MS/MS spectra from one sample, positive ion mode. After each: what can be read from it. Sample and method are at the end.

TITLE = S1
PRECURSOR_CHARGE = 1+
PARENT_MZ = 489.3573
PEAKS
489.3586 100 precursor
397.3106 22 C27H41O2+ (C3H8O3 lost)
133.1012 19 C10H13+
131.0856 20 C10H11+
119.0858 32 C9H11+
109.1015 34 C8H13+
107.0860 20 C8H11+
105.0704 21 C8H9+
95.0860 29 C7H11+
93.0704 36 C7H9+
91.0548 25 C7H7+
81.0706 38 C6H9+
79.0549 31 C6H7+
67.0550 61 C5H7+
Result: The ion is C30H49O5+. Estimated probability 1.00. CE 27.5.

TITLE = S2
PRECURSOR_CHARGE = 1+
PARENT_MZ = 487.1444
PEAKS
163.0389 100 C9H7O3+
145.0283 11 C9H5O2+
135.0440 15 C8H7O2+
117.0337 7 C8H5O+
89.0391 6 C7H5+
86.0970 2
85.0290 3
70.0659 2
69.0343 3
Result: The ion is C21H27O13+. Likely class: Cinnamic acids and derivatives. Estimated probability 0.99. CE 27.5.

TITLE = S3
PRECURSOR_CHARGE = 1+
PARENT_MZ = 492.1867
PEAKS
330.1334 33 C18H20NO5+
177.0547 80 C10H9O3+
168.1020 10 C9H14NO2+
163.0390 100 C9H7O3+
151.0753 10 C9H11O2+
145.0284 45 C9H5O2+
137.0597 12 C8H9O2+
135.0441 15 C8H7O2+
120.0810 8 C8H10N+
117.0338 17 C8H5O+
91.0548 7 C7H7+
89.0391 8 C7H5+
86.0971 8 C5H12N+
70.0659 7 C4H8N+
Result: C24H30NO10+; most likely C24H29NO10 as [M+H]+. No structure assigned. Likely class: Organooxygen compounds. Estimated probability 0.97. CE 27.5.

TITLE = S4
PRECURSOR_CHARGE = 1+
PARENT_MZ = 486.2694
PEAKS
203.1794 48 C15H23+
147.1169 100 C11H15+
133.1012 25 C10H13+
119.0858 42 C9H11+
109.1015 34 C8H13+
107.0859 38 C8H11+
105.0702 68 C8H9+
95.0860 57 C7H11+
93.0704 25 C7H9+
91.0547 27 C7H7+
85.0291 20 C4H5O2+
81.0705 43 C6H9+
79.0549 17 C6H7+
67.0550 22 C5H7+
Result: C24H40NO9+; most likely C24H36O9 as [M+NH4]+. No structure assigned. Likely class: Prenol lipids. Estimated probability 0.99. CE 27.5.

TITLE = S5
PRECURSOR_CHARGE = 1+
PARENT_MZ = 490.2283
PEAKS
353.1030 14
249.1491 21 C15H21O3+
225.1484 77 C13H21O3+
149.0961 35 C10H13O+
127.0390 14 C6H7O3+
125.0963 30 C8H13O+
123.0806 100 C8H11O+
121.1015 15 C9H13+
121.0651 15 C8H9O+
107.0860 43 C8H11+
99.0444 17 C5H7O2+
95.0497 21 C6H7O+
85.0289 27 C4H5O2+
69.0343 15 C4H5O+
Result: The ion is C22H36NO11+. Estimated probability 0.98. CE 27.5.

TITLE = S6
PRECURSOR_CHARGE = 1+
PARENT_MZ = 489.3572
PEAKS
489.3580 100 precursor
131.0854 17 C10H11+
121.1013 18 C9H13+
119.0858 29 C9H11+
109.1015 56 C8H13+
107.0859 21 C8H11+
105.0704 22 C8H9+
95.0861 33 C7H11+
93.0704 36 C7H9+
91.0547 25 C7H7+
81.0705 42 C6H9+
79.0549 35 C6H7+
69.0706 17 C5H9+
67.0550 80 C5H7+
Result: The ion is C30H49O5+. Estimated probability 1.00. CE 27.5.

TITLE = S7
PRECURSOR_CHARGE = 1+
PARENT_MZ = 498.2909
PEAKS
301.2008 19 C16H29O5+
269.1748 100 C15H25O4+
251.1638 12 C15H23O3+
243.1593 41 C13H23O4+
177.1273 35 C12H17O+
159.1169 25 C12H15+
149.1325 13 C11H17+
133.1011 11 C10H13+
123.1169 10 C9H15+
93.0704 23 C7H9+
91.0548 13 C7H7+
81.0705 51 C6H9+
79.0549 11 C6H7+
67.0550 31 C5H7+
Result: C22H44NO11+; most likely C22H40O11 as [M+NH4]+. No structure assigned. Estimated probability 0.96. CE 27.5.

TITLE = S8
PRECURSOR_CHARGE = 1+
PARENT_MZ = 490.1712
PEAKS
328.1177 21 C18H18NO5+
204.0657 4
177.0546 100 C10H9O3+
161.0596 4
149.0597 6 C9H9O2+
145.0284 45 C9H5O2+
117.0337 15 C8H5O+
89.0390 4 C7H5+
86.0970 7 C5H12N+
85.0289 3
84.0813 4
84.0450 3
72.0815 4 C4H10N+
70.0658 7 C4H8N+
Result: The ion is C24H28NO10+. Estimated probability 0.91. CE 27.5.

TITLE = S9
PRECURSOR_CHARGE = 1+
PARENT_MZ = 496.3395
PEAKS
496.3396 28 precursor
478.3294 9 C24H49NO6P+ (H2O lost)
184.0734 96 C5H15NO4P+
125.0000 26 C2H6O4P+
104.1074 100 C5H14NO+
98.9846 4
86.0970 45 C5H12N+
71.0863 2
71.0737 6
60.0816 15 C3H10N+
57.0708 3
Result: [M+H]+ of LPC 16:0, C24H50NO7P (rule-based lipid annotation). CE 27.5.

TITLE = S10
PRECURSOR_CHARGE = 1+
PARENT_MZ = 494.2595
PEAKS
211.1693 65 C13H23O2+
193.1587 61 C13H21O+
175.1482 65 C13H19+
127.0392 77 C6H7O3+
109.1016 31 C8H13+
109.0288 42 C6H5O2+
105.0187 39 C3H5O4+
97.0289 38 C5H5O2+
95.0861 48 C7H11+
87.0083 33 C3H3O3+
85.0291 100 C4H5O2+
81.0706 35 C6H9+
81.0342 33 C5H5O+
69.0343 39 C4H5O+
Result: C22H40NO11+; most likely C22H36O11 as [M+NH4]+. No structure assigned. Estimated probability 0.99. CE 27.5.

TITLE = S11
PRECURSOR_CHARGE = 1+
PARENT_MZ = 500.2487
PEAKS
235.1693 19 C15H23O2+
217.1586 36 C15H21O+
189.1637 56 C14H21+
147.1167 11 C11H15+
133.1013 100 C10H13+
127.0391 15 C6H7O3+
119.0858 40 C9H11+
107.0859 15 C8H11+
105.0703 14 C8H9+
95.0861 10 C7H11+
93.0704 14 C7H9+
85.0290 23 C4H5O2+
81.0705 11 C6H9+
69.0343 10 C4H5O+
Result: C24H38NO10+; most likely C24H34O10 as [M+NH4]+. No structure assigned. Likely class: Prenol lipids. Estimated probability 0.99. CE 27.5.

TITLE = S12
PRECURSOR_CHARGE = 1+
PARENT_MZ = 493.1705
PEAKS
331.1174 100 C18H19O6+
313.1068 65 C18H17O5+
221.0807 18 C12H13O4+
209.0808 27 C11H13O4+
207.0653 7 C11H11O4+
181.0496 6 C9H9O4+
155.0703 4 C8H11O3+
123.0443 57 C7H7O2+
97.0289 6 C5H5O2+
95.0496 7 C6H7O+
86.0971 7
85.0290 14 C4H5O2+
81.0342 5 C5H5O+
69.0343 9 C4H5O+
Result: The ion is C24H29O11+. Estimated probability 1.00. CE 27.5.

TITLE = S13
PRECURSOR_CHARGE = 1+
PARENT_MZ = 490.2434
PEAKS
328.1904 39 C20H26NO3+
310.1799 56 C20H24NO2+
230.1175 20 C14H16NO2+
212.0704 18 C13H10NO2+
184.0733 100 C9H12O4+•
179.1430 16 C12H19O+
150.0550 52 C8H8NO2+
149.1325 42 C11H17+
132.0444 16 C8H6NO+
125.0000 23
107.0859 49 C8H11+
95.0862 18 C7H11+
86.0970 31 C5H12N+
79.0549 35 C6H7+
Result: Ion C26H36NO8+; neutral C26H35NO8, RDBE 10; structure open. CE 27.5.

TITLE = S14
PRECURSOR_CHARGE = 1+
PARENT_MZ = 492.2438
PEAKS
331.1287 28
330.1342 23
209.1537 21 C13H21O2+
191.1429 29 C13H19O+
177.0545 100 C10H9O3+
173.1330 17 C13H17+
145.0284 41 C9H5O2+
133.1011 29 C10H13+
120.0810 16
109.0650 31 C7H9O+
86.0971 20
85.0290 25 C4H5O2+
72.0815 36
70.0660 23
Result: The ion is C22H38NO11+. Estimated probability 0.98. CE 27.5.

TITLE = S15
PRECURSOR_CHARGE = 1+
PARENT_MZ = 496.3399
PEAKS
496.3391 2 precursor
184.0733 100 C5H15NO4P+
125.0000 22 C2H6O4P+
104.1074 4
98.9846 3
86.0970 33 C5H12N+
71.0737 3
60.0816 7 C3H10N+
Result: [M+H]+ of LPC 16:0, C24H50NO7P (rule-based lipid annotation). CE 27.5.

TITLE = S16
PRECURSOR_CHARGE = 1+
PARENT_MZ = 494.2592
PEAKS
211.1694 50 C13H23O2+
193.1590 44 C13H21O+
175.1482 53 C13H19+
127.0392 63 C6H7O3+
109.1016 31 C8H13+
109.0289 41 C6H5O2+
105.0186 31 C3H5O4+
97.0290 31 C5H5O2+
95.0861 43 C7H11+
87.0083 44 C3H3O3+
85.0290 100 C4H5O2+
81.0706 32 C6H9+
81.0342 31 C5H5O+
69.0343 43 C4H5O+
Result: C22H40NO11+; most likely C22H36O11 as [M+NH4]+. No structure assigned. Estimated probability 0.99. CE 27.5.

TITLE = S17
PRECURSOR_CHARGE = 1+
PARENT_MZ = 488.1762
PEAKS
351.0867 2
223.0964 14 C12H15O4+
205.0858 4 C12H13O3+
149.0233 100 C8H5O3+
121.0287 2
85.0291 2
Result: C21H30NO12+; most likely C21H26O12 as [M+NH4]+. No structure assigned. Likely class: Carboxylic acids and derivatives. Estimated probability 0.98. CE 27.5.
Candidates for C21H26O12 [M+NH4]+, with the chance of each: CCCCOC(=O)c1ccccc1C(=O)OC1OC(COC(=O)CC(=O)O)C(O)C(O)C1O (in silico): 17% | none of these: 83%

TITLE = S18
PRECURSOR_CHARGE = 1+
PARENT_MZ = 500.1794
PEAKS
284.0976 44 C9H18NO9+
266.0876 29 C9H16NO8+
249.0605 31 C9H13O8+
231.0500 34 C9H11O7+
145.0495 25 C6H9O4+
127.0391 55 C6H7O3+
109.0288 14 C6H5O2+
105.0185 43 C3H5O4+
97.0289 40 C5H5O2+
95.0860 17 C7H11+
87.0084 13 C3H3O3+
85.0290 43 C4H5O2+
81.0706 100 C6H9+
70.0658 13
Result: The ion is C19H34NO12S+. Estimated probability 0.96. CE 27.5.

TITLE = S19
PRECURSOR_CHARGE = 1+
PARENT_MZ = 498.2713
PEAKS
498.2716 31 precursor
294.1812 13 C15H24N3O3+
205.0973 4 C11H13N2O2+
177.1023 11 C10H13N2O+
152.0705 3
147.1128 15 C6H15N2O2+
130.0864 13 C6H12NO2+
129.1023 16 C6H13N2O+
120.0810 100 C8H10N+
103.0545 3
86.0970 7 C5H12N+
84.0814 34 C5H10N+
72.0816 5 C4H10N+
70.0659 17 C4H8N+
Result: C26H36N5O5+; most likely C26H35N5O5 as [M+H]+. No structure assigned. Likely class: Polypeptides. Estimated probability 1.00. CE 27.5.
Candidates for C26H35N5O5 [M+H]+, with the chance of each: NCCCCC(NC(=O)C(Cc1ccccc1)NC(=O)C(Cc1ccccc1)NC(=O)CN)C(=O)O (in silico): 18% | none of these: 82%

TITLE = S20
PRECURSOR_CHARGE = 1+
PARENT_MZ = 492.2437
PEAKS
209.1536 100 C13H21O2+
177.1274 47 C12H17O+
149.1325 54 C11H17+
135.1169 98 C10H15+
127.0391 27 C6H7O3+
107.0859 35 C8H11+
105.0186 22 C3H5O4+
97.0289 13 C5H5O2+
93.0704 62 C7H9+
87.0083 19 C3H3O3+
85.0290 41 C4H5O2+
81.0705 14 C6H9+
79.0549 53 C6H7+
69.0343 16 C4H5O+
Result: C22H38NO11+; most likely C22H34O11 as [M+NH4]+. No structure assigned. Estimated probability 0.98. CE 27.5.
Candidates for C22H34O11 [M+NH4]+, with the chance of each: CCC=CCC1C(CC(=O)OC)CCC1OC1OC(COC(=O)CC(=O)O)C(O)C(O)C1O (in silico): 15% | none of these: 85%

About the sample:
Study organism: Portulaca oleracea
Mass spectrometer: Q Exactive
Dataset: Reference metabolome of Portulaca oleracea, several tissues, redundant spectra removed
